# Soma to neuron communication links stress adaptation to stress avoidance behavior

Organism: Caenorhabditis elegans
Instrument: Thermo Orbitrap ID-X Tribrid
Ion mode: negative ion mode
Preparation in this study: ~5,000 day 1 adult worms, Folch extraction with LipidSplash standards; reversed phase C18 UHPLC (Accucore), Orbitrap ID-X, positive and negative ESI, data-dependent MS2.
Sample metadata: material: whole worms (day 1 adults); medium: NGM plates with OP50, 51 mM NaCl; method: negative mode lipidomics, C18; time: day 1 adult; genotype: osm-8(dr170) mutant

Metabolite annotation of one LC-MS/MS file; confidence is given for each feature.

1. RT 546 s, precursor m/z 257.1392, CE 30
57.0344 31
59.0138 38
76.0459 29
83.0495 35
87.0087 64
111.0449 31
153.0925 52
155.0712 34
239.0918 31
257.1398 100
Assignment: The ion is C13H21O5-. Estimated probability 0.99.
Peaks: 257.1398 C13H21O5- (precursor) | 155.0712 C8H11O3- | 153.0925 C9H13O2- | 111.0449 C6H7O2- | 87.0087 C3H3O3- | 83.0495 C5H7O- | 59.0138 C2H3O2- | 57.0344 C3H5O-

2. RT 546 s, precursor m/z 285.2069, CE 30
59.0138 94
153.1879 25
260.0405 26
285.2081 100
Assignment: The ion is C16H29O4-. Estimated probability 0.94.
Peaks: 285.2081 C16H29O4- (precursor) | 59.0138 C2H3O2-

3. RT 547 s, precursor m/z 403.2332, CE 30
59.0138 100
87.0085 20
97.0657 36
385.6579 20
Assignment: The ion is C20H35O8-. Estimated probability 0.98.
Peaks: 97.0657 C6H9O- | 87.0085 C3H3O3- | 59.0138 C2H3O2-

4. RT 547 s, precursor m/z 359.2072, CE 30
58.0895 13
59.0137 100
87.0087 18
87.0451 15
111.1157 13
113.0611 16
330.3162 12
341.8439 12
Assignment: The ion is C18H31O7-. Estimated probability 0.98.
Peaks: 113.0611 C6H9O2- | 87.0451 C4H7O2- | 87.0087 C3H3O3- | 59.0137 C2H3O2-

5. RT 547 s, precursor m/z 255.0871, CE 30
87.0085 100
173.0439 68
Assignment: The ion is C12H15O6-. Estimated probability 0.97.
Peaks: 87.0085 C3H3O3-

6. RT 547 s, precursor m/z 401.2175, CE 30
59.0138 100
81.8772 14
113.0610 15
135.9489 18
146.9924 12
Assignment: The ion is C20H33O8-. Estimated probability 0.97.
Peaks: 113.0610 C6H9O2- | 59.0138 C2H3O2-

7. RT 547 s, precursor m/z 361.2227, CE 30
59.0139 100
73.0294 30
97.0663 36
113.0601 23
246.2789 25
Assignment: The ion is C18H33O7-. Estimated probability 0.96.
Peaks: 113.0601 C6H9O2- | 97.0663 C6H9O- | 73.0294 C3H5O2- | 59.0139 C2H3O2-

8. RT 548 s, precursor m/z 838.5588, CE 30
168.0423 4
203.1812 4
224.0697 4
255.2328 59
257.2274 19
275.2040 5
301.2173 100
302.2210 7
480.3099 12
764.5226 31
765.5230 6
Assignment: Fragments are those of a phosphatidylcholine. Mass fits PC 16:0_20:5, C44H78NO8P, as [M+CH3COO]-.
Peaks: 764.5226 C43H75NO8P- | 480.3099 C23H47NO7P- | 301.2173 C20H29O2- | 257.2274 C19H29- | 255.2328 C16H31O2- | 224.0697 C7H15NO5P- | 203.1812 C15H23- | 168.0423 C4H11NO4P-

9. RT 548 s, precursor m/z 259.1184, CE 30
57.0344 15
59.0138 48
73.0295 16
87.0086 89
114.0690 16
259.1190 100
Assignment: The ion is C12H19O6-. Estimated probability 0.99.
Peaks: 259.1190 C12H19O6- (precursor) | 87.0086 C3H3O3- | 73.0295 C3H5O2- | 59.0138 C2H3O2- | 57.0344 C3H5O-

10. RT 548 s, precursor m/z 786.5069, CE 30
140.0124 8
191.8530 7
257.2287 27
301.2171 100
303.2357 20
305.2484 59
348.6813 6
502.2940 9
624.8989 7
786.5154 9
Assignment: Level 3: PE 20:3_20:5 | C45H74NO8P | [M-H]-. Double-bond positions are not determined.
Peaks: 786.5154 C45H73NO8P- (precursor) | 502.2940 C25H45NO7P- | 305.2484 C20H33O2- | 301.2171 C20H29O2- | 140.0124 C2H7NO4P-

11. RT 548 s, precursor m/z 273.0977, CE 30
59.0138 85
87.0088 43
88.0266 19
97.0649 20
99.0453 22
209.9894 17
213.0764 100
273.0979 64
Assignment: The ion is C12H17O7-. Estimated probability 0.99.
Peaks: 273.0979 C12H17O7- (precursor) | 213.0764 C10H13O5- | 99.0453 C5H7O2- | 97.0649 C6H9O- | 87.0088 C3H3O3- | 59.0138 C2H3O2-

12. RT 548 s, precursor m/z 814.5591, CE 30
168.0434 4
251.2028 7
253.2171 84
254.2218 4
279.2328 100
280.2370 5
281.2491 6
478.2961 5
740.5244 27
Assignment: phosphatidylcholine; PC 16:1_18:2; C42H78NO8P; [M+CH3COO]-.
Peaks: 740.5244 C41H75NO8P- | 281.2491 C18H33O2- | 279.2328 C18H31O2- | 253.2171 C16H29O2- | 168.0434 C4H11NO4P-

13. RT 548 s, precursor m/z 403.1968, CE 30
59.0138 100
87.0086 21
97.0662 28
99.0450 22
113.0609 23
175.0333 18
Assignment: The ion is C19H31O9-. Estimated probability 0.99.
Peaks: 113.0609 C6H9O2- | 99.0450 C5H7O2- | 97.0662 C6H9O- | 87.0086 C3H3O3- | 59.0138 C2H3O2-

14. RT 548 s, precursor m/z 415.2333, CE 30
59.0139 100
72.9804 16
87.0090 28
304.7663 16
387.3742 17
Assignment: The ion is C21H35O8-. Estimated probability 0.93.
Peaks: 87.0090 C3H3O3- | 59.0139 C2H3O2-

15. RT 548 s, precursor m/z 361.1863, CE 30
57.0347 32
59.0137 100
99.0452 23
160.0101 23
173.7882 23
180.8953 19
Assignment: The ion is C17H29O8-. Estimated probability 0.98.
Peaks: 99.0452 C5H7O2- | 59.0137 C2H3O2- | 57.0347 C3H5O-

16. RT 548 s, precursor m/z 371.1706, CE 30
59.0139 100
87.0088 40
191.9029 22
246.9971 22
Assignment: The ion is C18H27O8-. Estimated probability 0.97.
Peaks: 87.0088 C3H3O3- | 59.0139 C2H3O2-

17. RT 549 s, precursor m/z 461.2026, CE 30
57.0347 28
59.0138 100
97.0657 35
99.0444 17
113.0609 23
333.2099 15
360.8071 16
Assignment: The ion is C21H33O11-. Estimated probability 0.99.
Peaks: 113.0609 C6H9O2- | 99.0444 C5H7O2- | 97.0657 C6H9O- | 59.0138 C2H3O2- | 57.0347 C3H5O-

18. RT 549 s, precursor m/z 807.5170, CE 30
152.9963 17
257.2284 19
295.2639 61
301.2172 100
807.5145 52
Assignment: Likely formula C45H77O10P ([M-H]-, ion C45H76O10P-). Likely class: Glycerophospholipids. Estimated probability 0.99.
Peaks: 807.5145 C45H76O10P- (precursor) | 301.2172 C20H29O2- | 295.2639 C19H35O2- | 257.2284 C19H29- | 152.9963 C3H6O5P-

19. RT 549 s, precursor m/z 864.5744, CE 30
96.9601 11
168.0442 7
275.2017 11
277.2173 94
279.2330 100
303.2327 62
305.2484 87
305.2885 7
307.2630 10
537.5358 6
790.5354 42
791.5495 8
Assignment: Lipid: PC 38:6 (C46H80NO8P, [M+CH3COO]-).
Peaks: 305.2484 C20H33O2- | 303.2327 C20H31O2- | 279.2330 C18H31O2- | 277.2173 C18H29O2- | 275.2017 C18H27O2-

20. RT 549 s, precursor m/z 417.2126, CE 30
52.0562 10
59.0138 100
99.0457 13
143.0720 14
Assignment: The ion is C20H33O9-. Estimated probability 0.98.
Peaks: 143.0720 C7H11O3- | 99.0457 C5H7O2- | 59.0138 C2H3O2-

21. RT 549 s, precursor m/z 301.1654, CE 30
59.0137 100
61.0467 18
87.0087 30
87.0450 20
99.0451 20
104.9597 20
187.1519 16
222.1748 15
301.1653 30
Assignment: The ion is C15H25O6-. Estimated probability 0.99.
Peaks: 301.1653 C15H25O6- (precursor) | 99.0451 C5H7O2- | 87.0450 C4H7O2- | 87.0087 C3H3O3- | 59.0137 C2H3O2-

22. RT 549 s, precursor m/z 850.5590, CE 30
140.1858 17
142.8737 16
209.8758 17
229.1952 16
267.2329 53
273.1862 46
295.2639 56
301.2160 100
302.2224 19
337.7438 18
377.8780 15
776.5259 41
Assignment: [M+CH3COO]- of PC 37:6, C45H78NO8P (rule-based lipid annotation).
Peaks: 295.2639 C19H35O2- | 273.1862 C18H25O2- | 267.2329 C17H31O2- | 229.1952 C17H25-
